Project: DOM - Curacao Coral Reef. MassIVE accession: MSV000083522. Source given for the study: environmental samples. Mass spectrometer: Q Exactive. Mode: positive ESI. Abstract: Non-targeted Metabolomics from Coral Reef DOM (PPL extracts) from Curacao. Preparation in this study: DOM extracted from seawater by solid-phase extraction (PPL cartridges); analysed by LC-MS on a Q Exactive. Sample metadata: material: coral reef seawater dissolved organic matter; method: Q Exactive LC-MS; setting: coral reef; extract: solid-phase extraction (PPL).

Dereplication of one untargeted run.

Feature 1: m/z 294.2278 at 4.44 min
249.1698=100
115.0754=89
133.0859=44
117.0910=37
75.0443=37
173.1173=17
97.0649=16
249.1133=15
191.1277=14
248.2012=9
The ion is C14H32NO5+.
Peak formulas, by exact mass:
75.0443 = C3H7O2+
97.0649 = C6H9O+ (loss of C8H23NO4)
115.0754 = C6H11O2+ (loss of C8H21NO3)
117.0910 = C6H13O2+ (loss of C8H19NO3)
133.0859 = C6H13O3+ (loss of C8H19NO2)
191.1277 = C9H19O4+ (loss of C5H13NO)
249.1698 = C12H25O5+ (loss of C2H7N)

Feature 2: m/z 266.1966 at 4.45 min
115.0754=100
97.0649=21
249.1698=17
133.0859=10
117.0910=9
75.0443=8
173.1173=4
C12H28NO5+; most likely C12H24O5 as [M+NH4]+. No structure assigned.
Peak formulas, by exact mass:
75.0443 = C3H7O2+ (loss of C9H21NO3)
97.0649 = C6H9O+ (loss of C6H19NO4)
115.0754 = C6H11O2+ (loss of C6H17NO3)
117.0910 = C6H13O2+ (loss of C6H15NO3)
133.0859 = C6H13O3+ (loss of C6H15NO2)
173.1173 = C9H17O3+ (loss of C3H11NO2)
249.1698 = C12H25O5+ (loss of NH3)

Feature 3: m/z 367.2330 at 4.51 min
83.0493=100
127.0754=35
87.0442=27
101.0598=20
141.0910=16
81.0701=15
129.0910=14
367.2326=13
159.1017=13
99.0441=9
C17H35O8+; most likely C17H34O8 as [M+H]+. No structure assigned.
Peak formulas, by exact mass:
81.0701 = C6H9+
83.0493 = C5H7O+
87.0442 = C4H7O2+
99.0441 = C5H7O2+
101.0598 = C5H9O2+
127.0754 = C7H11O2+
129.0910 = C7H13O2+
141.0910 = C8H13O2+
159.1017 = C8H15O3+
367.2326 = C17H35O8+ (precursor)

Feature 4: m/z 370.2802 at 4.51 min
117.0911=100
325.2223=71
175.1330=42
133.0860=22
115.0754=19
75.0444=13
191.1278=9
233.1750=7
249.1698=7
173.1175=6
C17H40NO7+; most likely C17H36O7 as [M+NH4]+. No structure assigned.
Peak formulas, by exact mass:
75.0444 = C3H7O2+
115.0754 = C6H11O2+
117.0911 = C6H13O2+
133.0860 = C6H13O3+
173.1175 = C9H17O3+ (loss of C8H23NO4)
175.1330 = C9H19O3+ (loss of C8H21NO4)
191.1278 = C9H19O4+ (loss of C8H21NO3)
325.2223 = C15H33O7+ (loss of C2H7N)

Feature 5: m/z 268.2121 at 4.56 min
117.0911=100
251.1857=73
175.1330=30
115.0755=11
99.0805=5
C12H30NO5+; most likely C12H26O5 as [M+NH4]+. No structure assigned.
Ranked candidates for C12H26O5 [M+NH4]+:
3-[3-[3-(3-hydroxypropoxy)propoxy]propoxy]propan-1-ol, OCCCOCCCOCCCOCCCO (22%)
CC(O)COCC(C)OC(C)COCC(C)O (10%)
CC(O)COC(C)COCC(C)OCC(C)O (3%)
other (65%)
Peak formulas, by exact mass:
99.0805 = C6H11O+ (loss of C6H19NO4)
115.0755 = C6H11O2+ (loss of C6H19NO3)
117.0911 = C6H13O2+ (loss of C6H17NO3)
175.1330 = C9H19O3+ (loss of C3H11NO2)
251.1857 = C12H27O5+ (loss of NH3)

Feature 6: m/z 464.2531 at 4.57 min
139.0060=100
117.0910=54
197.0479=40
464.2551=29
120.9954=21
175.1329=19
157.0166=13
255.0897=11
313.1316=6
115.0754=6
C18H42NO10S+; most likely C18H38O10S as [M+NH4]+. No structure assigned.
Peak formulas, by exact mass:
115.0754 = C6H11O2+
117.0910 = C6H13O2+
120.9954 = C3H5O3S+
139.0060 = C3H7O4S+
157.0166 = C3H9O5S+
175.1329 = C9H19O3+
197.0479 = C6H13O5S+
255.0897 = C9H19O6S+
464.2551 = C18H42NO10S+ (precursor)

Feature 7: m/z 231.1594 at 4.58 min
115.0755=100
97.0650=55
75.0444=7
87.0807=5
The ion is C12H23O4+.
Peak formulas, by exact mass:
75.0444 = C3H7O2+ (loss of C9H16O2)
87.0807 = C5H11O+ (loss of C7H12O3)
97.0650 = C6H9O+ (loss of C6H14O3)
115.0755 = C6H11O2+ (loss of C6H12O2)

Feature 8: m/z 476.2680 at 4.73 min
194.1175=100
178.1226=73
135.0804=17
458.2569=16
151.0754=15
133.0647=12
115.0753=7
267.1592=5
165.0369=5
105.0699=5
Ion C23H42NO7S+; neutral C23H41NO7S, RDBE 4; structure open.
Peak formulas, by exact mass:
105.0699 = C8H9+
115.0753 = C6H11O2+
133.0647 = C9H9O+
135.0804 = C9H11O+
151.0754 = C9H11O2+
165.0369 = C9H9OS+
178.1226 = C11H16NO+
194.1175 = C11H16NO2+
267.1592 = C15H23O4+
458.2569 = C23H40NO6S+ (loss of H2O)

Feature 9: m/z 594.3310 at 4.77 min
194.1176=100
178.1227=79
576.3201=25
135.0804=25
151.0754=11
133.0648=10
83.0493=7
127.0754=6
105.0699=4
Formula only (level 4): ion C28H52NO10S+; adduct uncertain.
Peak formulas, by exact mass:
83.0493 = C5H7O+
105.0699 = C8H9+
127.0754 = C7H11O2+
133.0648 = C9H9O+
135.0804 = C9H11O+
151.0754 = C9H11O2+
178.1227 = C11H16NO+
194.1176 = C11H16NO2+
576.3201 = C28H50NO9S+ (loss of H2O)

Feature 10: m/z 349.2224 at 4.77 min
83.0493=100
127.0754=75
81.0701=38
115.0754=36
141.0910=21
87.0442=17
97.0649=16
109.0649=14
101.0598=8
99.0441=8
The ion is C17H33O7+.
Peak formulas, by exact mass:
81.0701 = C6H9+
83.0493 = C5H7O+
87.0442 = C4H7O2+
97.0649 = C6H9O+
99.0441 = C5H7O2+
101.0598 = C5H9O2+
109.0649 = C7H9O+
115.0754 = C6H11O2+
127.0754 = C7H11O2+
141.0910 = C8H13O2+

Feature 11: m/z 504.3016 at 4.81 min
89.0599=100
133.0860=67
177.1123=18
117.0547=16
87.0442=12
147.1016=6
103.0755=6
C21H46NO12+; most likely C21H42O12 as [M+NH4]+. No structure assigned.
Ranked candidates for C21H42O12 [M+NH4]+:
O=C(O)CCOCCOCCOCCOCCOCCOCCOCCOCCOCCO (15%)
COC(=O)COCCOCCOCCOCCOCCOCCOCCOCCOCCO (7%)
other (78%)
Peak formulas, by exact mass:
87.0442 = C4H7O2+
89.0599 = C4H9O2+
103.0755 = C5H11O2+
117.0547 = C5H9O3+
133.0860 = C6H13O3+
147.1016 = C7H15O3+
177.1123 = C8H17O4+

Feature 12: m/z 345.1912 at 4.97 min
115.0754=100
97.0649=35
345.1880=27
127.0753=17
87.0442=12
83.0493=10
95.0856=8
The ion is C17H29O7+.
Peak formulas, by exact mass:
83.0493 = C5H7O+
87.0442 = C4H7O2+
95.0856 = C7H11+
97.0649 = C6H9O+
115.0754 = C6H11O2+
127.0753 = C7H11O2+
345.1880 = C17H29O7+ (precursor)
